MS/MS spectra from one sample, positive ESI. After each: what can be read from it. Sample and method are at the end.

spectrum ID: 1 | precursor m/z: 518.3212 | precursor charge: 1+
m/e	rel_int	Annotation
104.1073	100	C5H14NO+
459.2435	91
146.9814	41	C2H5NaO4P+
86.0969	20	C5H12N+
460.2505	10
313.2729	9
92.0989	8
315.7293	6
391.0867	5
195.0022	5
321.2901	4
326.1950	4
Result: [M+Na]+ of LPC 16:0, C24H50NO7P; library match, given at the level the spectrum supports. Elutes at 1214 s.

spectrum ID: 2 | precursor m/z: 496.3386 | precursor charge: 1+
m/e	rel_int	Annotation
184.0731	100	C5H15NO4P+
104.1073	63	C5H14NO+
496.3452	30	C24H51NO7P+ precursor
133.0863	21
89.0604	17
92.0995	11
283.1736	8
85.0291	7	C4H5O2+
60.0819	6	C3H10N+
478.3302	5	C24H49NO6P+ (loss of H2O)
281.1616	5
160.8514	5
494.2913	4
268.9362	4
Result: [M+H]+ of LPC 16:0, C24H50NO7P (rule-based lipid annotation). Elutes at 1225 s.

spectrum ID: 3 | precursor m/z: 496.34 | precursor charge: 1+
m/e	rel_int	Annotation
133.0859	100
89.0602	100
283.1747	97
184.0731	82	C5H15NO4P+
496.3469	76	C24H51NO7P+ precursor
104.1074	47	C5H14NO+
177.1117	41
92.0995	10
284.1778	6
478.3245	6
239.1497	5
134.0896	4
195.1227	4
402.4554	4
Result: Level 3: LPC 16:0 | C24H50NO7P | [M+H]+. Elutes at 1301 s.

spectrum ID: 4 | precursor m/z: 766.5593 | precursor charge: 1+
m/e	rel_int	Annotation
577.5201	100	C37H69O4+ (loss of C3H12NO6P)
578.5227	36
92.0996	18
477.7548	8
95.0858	7	C7H11+
239.2359	7
170.9986	7
81.0702	6	C6H9+
188.8945	6
343.1895	6	C14H32O7P+
210.9667	6
371.9367	5
Result: Fragments are those of a phosphatidylglycerol (or its isomer BMP). Mass fits PG 34:1, C40H77O10P, as [M+NH4]+. Elutes at 1350 s.

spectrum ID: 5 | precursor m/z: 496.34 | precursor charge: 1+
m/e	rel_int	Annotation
184.0731	100	C5H15NO4P+
104.1073	68	C5H14NO+
496.3422	59	C24H51NO7P+ precursor
89.0601	18
133.0858	15
283.1743	14
325.2731	13
429.2958	11
478.3305	11	C24H49NO6P+ (loss of H2O)
86.0969	5	C5H12N+
427.2105	5
177.1115	4
185.0764	2
479.3328	2
Result: Level 3: LPC 16:0 | C24H50NO7P | [M+H]+. Elutes at 1388 s.

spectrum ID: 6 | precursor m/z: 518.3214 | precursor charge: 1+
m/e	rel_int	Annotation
104.1073	100	C5H14NO+
459.2447	73
146.9816	32	C2H5NaO4P+
460.2513	22
313.2744	10	C19H37O3+
86.0969	10	C5H12N+
477.3353	8
195.0036	5
119.0360	5
130.9785	4
Result: Lipid LPC 16:0 (C24H50NO7P, [M+Na]+), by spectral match. Elutes at 1268 s.

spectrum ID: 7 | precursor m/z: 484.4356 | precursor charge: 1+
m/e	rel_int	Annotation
85.0289	100	C4H5O2+
484.4361	82	C29H58NO4+ precursor
60.0814	14	C3H10N+
467.3115	13
425.3623	12	C26H49O4+ (loss of C3H9N)
313.2738	12	C19H37O3+ (loss of C10H21NO)
89.0603	11
133.0856	6
58.0659	4
95.0859	4
343.2208	3
86.0322	3
177.7980	3
172.9467	3
Result: Level 3: CAR 22:0 | C29H57NO4 | [M+H]+. Elutes at 1284 s.

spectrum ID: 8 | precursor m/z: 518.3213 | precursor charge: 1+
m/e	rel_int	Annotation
104.1072	100	C5H14NO+
459.2443	85
146.9819	25	C2H5NaO4P+
313.2736	20	C19H37O3+
477.3328	11
86.0968	10	C5H12N+
460.2468	8
53.9884	4
92.0990	4
63.9923	4
Result: [M+Na]+ of LPC 16:0, C24H50NO7P; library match, given at the level the spectrum supports. Elutes at 1375 s.

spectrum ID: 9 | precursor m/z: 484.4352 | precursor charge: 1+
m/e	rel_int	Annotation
85.0288	100	C4H5O2+
484.4354	86	C29H58NO4+ precursor
60.0816	13	C3H10N+
89.0602	13
92.1069	10
133.0865	10
425.3636	8	C26H49O4+ (loss of C3H9N)
126.1048	7
368.7186	7
86.0326	7
197.0762	6
58.0659	6	C3H8N+
179.0883	6
61.9678	5
Result: CAR 22:0, C29H57NO4, [M+H]+; acylcarnitine by its class-specific fragments. Elutes at 1306 s.

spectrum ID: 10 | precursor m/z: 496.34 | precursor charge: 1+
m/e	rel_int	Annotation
184.0731	100	C5H15NO4P+
89.0602	84
496.3453	69	C24H51NO7P+ precursor
133.0860	62
104.1073	58	C5H14NO+
283.1746	32
177.1118	24
85.1018	12	C6H13+
177.0883	10
325.2729	6
71.0864	6	C5H11+
478.3301	5	C24H49NO6P+ (loss of H2O)
410.3128	4
479.3969	4
Result: Level 3: LPC 16:0 | C24H50NO7P | [M+H]+. Elutes at 1367 s.

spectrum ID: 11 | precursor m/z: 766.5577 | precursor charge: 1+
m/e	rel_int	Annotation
577.5188	100	C37H69O4+ (loss of C3H12NO6P)
578.5214	45
290.3045	8
69.0199	7
53.9505	5
Result: PG 34:1, C40H77O10P, [M+NH4]+; phosphatidylglycerol (or its isomer BMP) by its class-specific fragments. Elutes at 1261 s.

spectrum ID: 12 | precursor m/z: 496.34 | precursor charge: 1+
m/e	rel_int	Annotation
89.0602	100
283.1746	97
133.0859	94
184.0732	67	C5H15NO4P+
496.3447	54	C24H51NO7P+ precursor
177.1120	47
104.1072	40	C5H14NO+
284.1777	14
325.2731	9
195.1213	6
177.0886	4
239.1478	4
85.1019	3
134.0891	3
Result: [M+H]+ of LPC 16:0, C24H50NO7P (rule-based lipid annotation). Elutes at 1330 s.

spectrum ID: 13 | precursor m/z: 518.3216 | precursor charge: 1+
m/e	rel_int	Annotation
104.1073	100	C5H14NO+
459.2449	88
146.9816	28	C2H5NaO4P+
460.2488	19
86.0969	17	C5H12N+
313.2735	15	C19H37O3+
477.3374	8
518.3210	7	C24H50NNaO7P+ precursor
195.0025	4
478.3349	3
105.1104	3
72.0814	3
Result: LPC 16:0, C24H50NO7P, [M+Na]+ (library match). Branching and the place of the chain on the backbone are not determined. Elutes at 1388 s.

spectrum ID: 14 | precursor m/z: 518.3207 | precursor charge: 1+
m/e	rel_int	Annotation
459.2449	100
104.1072	87	C5H14NO+
146.9818	35	C2H5NaO4P+
477.3330	24
460.2508	14
86.0971	12	C5H12N+
313.2738	12	C19H37O3+
92.1000	8
269.8523	7
376.7852	7
166.9348	6
59.9552	5
56.9701	4
Result: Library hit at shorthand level: LPC 16:0 | C24H50NO7P | [M+Na]+. Elutes at 1249 s.

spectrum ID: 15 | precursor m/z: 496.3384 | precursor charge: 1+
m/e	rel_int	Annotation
184.0728	100	C9H12O4+•
104.1073	70	C5H14NO+
89.0602	50
496.3433	26	C24H51NO7P+ precursor
133.0857	20
85.1014	11	C6H13+
85.0289	10	C4H5O2+
92.0996	10
71.0861	8	C5H11+
478.3279	7
96.0651	5
350.7755	5
57.0705	5	C4H9+
131.1063	5	C7H15O2+
Result: LPC 16:0, C24H50NO7P, [M+H]+; lysophosphatidylcholine by its class-specific fragments. Elutes at 1263 s.

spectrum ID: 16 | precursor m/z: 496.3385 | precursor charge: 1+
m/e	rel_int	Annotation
184.0730	100	C5H15NO4P+
104.1075	53	C5H14NO+
85.0290	25	C4H5O2+
89.0602	11
133.0861	10
258.1125	6
129.1080	6
64.9241	5
91.9985	4	CH2NO4+
64.0673	4
Result: LPC 16:0, C24H50NO7P, [M+H]+; lysophosphatidylcholine by its class-specific fragments. Elutes at 1188 s.

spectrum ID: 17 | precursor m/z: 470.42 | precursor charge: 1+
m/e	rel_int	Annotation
85.0289	100	C4H5O2+
470.4207	91	C28H56NO4+ precursor
89.0601	24
133.0860	15
60.0814	14	C3H10N+
411.3474	12	C25H47O4+ (loss of C3H9N)
177.1122	5
85.1015	4
57.0707	3
71.0862	3
412.3479	3
435.2876	3
86.0322	3
452.3217	2
Result: Lipid: CAR 21:0 (C28H55NO4, [M+H]+). Elutes at 1181 s.

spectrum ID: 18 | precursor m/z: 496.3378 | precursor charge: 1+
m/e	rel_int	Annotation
184.0730	100	C5H15NO4P+
104.1073	70	C5H14NO+
89.0601	19
92.1063	15
133.0858	14
85.0288	7	C4H5O2+
185.0762	5
177.1118	3
239.0927	3
202.8663	3
91.1104	3
91.8865	3
Result: [M+H]+ of LPC 16:0, C24H50NO7P (rule-based lipid annotation). Elutes at 1248 s.

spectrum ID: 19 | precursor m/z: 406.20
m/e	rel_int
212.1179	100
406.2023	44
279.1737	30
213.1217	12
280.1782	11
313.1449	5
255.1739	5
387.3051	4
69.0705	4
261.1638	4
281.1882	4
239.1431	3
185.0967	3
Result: No confident match or formula. Elutes at 1315 s.

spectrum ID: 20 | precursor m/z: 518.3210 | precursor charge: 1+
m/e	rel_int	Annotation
104.1074	100	C5H14NO+
459.2441	79
146.9817	27	C2H5NaO4P+
460.2522	20
313.2744	16	C19H37O3+
86.0971	15	C5H12N+
477.3349	9
159.0652	6
452.0509	4
92.0984	4
168.8049	4
72.0660	4
200.7802	4
101.0322	4
Result: Lipid LPC 16:0 (C24H50NO7P, [M+Na]+), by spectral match. Elutes at 1363 s.

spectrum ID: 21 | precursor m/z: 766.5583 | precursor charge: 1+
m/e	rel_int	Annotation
577.5170	100
578.5233	35
109.1017	11	C8H13+
83.0864	9	C6H11+
373.7493	8
355.2136	8	C19H31O6+
339.2846	7
231.9039	7
265.2523	7
386.4719	7
73.9737	6
67.0461	6
Result: PG 34:1, C40H77O10P, [M+NH4]+; phosphatidylglycerol (or its isomer BMP) by its class-specific fragments. Elutes at 1233 s.

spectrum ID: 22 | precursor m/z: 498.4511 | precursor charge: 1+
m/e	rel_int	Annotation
498.4503	100	C30H60NO4+ precursor
85.0289	92	C4H5O2+
60.0814	10	C3H10N+
439.3770	8
89.0600	8
104.1071	7	C5H14NO+
184.0729	4
257.1172	4
181.9950	4
133.0860	4
457.3250	3
177.0881	2
111.1172	2
144.1006	2
Result: [M+H]+ of CAR 23:0, C30H59NO4 (rule-based lipid annotation). Elutes at 1370 s.

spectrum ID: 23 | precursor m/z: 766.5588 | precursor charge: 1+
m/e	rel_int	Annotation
577.5180	100
578.5211	44
198.9740	17
95.0860	11	C7H11+
265.2516	8
313.2747	7	C19H37O3+
81.0705	7	C6H9+
239.2365	6
576.5077	4
109.1013	3
83.0860	3
71.0863	3
57.0706	3
69.0706	2
Result: Fragments are those of a phosphatidylglycerol (or its isomer BMP). Mass fits PG 34:1, C40H77O10P, as [M+NH4]+. Elutes at 1390 s.

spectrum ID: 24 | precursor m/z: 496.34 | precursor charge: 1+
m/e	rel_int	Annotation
184.0730	100	C5H15NO4P+
104.1071	55	C5H14NO+
496.3431	43	C24H51NO7P+ precursor
283.1746	26
89.0600	23
133.0859	22
343.2209	10
478.3249	9
177.1120	6
325.2703	5
104.0014	5
Result: LPC 16:0, C24H50NO7P, [M+H]+; lysophosphatidylcholine by its class-specific fragments. Branching and the place of the chain on the backbone are not determined. Elutes at 1285 s.

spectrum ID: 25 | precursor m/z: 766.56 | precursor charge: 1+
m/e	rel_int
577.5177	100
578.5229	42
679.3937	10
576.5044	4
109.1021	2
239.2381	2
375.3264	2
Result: phosphatidylglycerol (or its isomer BMP); PG 34:1; C40H77O10P; [M+NH4]+. Elutes at 1299 s.

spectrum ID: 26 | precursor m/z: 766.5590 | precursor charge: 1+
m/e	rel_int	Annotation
577.5186	100	C37H69O4+ (loss of C3H12NO6P)
578.5219	41
92.1064	10
684.8176	6
664.8659	6
198.9754	6
494.6041	6
206.9346	6
299.1635	5	C12H28O6P+
95.0860	5	C7H11+
158.0424	5
66.9137	5
Result: Level 3: PG 34:1 | C40H77O10P | [M+NH4]+. Elutes at 1284 s.

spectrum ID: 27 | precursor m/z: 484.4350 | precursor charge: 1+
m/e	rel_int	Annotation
85.0289	100	C4H5O2+
484.4356	95	C29H58NO4+ precursor
89.0601	16
425.3639	15	C26H49O4+ (loss of C3H9N)
60.0816	14	C3H10N+
313.2728	13
133.0861	11
92.0997	6
426.3665	6
328.2920	6
97.1010	5	C7H13+
58.0659	4
144.0823	4
135.8711	3
Result: Level 3: CAR 22:0 | C29H57NO4 | [M+H]+. Elutes at 1262 s.

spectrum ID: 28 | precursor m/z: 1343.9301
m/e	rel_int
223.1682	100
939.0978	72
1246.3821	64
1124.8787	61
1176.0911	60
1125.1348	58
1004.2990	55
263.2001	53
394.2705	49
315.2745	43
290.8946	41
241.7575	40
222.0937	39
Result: Unknown. Elutes at 1254 s.

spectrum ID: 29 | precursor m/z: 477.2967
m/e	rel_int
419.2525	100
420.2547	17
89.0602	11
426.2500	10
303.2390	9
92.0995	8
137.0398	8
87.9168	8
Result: Not annotated. Elutes at 1252 s.

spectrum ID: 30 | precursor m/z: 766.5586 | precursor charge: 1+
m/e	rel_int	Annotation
577.5189	100	C37H69O4+ (loss of C3H12NO6P)
578.5215	45
198.9742	13
695.4250	7
292.0847	6
576.5139	6	C33H71NO4P+ (loss of C7H10O6)
472.2161	5
95.0864	5	C7H11+
757.1039	5
55.9770	4
Result: Fragments are those of a phosphatidylglycerol (or its isomer BMP). Mass fits PG 34:1, C40H77O10P, as [M+NH4]+. Only the total of carbons and double bonds is known. Elutes at 1365 s.

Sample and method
Species: Theonella swinhoei
Instrument: Q Exactive
Preparation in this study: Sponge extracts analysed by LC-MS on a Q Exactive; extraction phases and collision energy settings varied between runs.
Project: Theonella swinhoei (white chemotype)
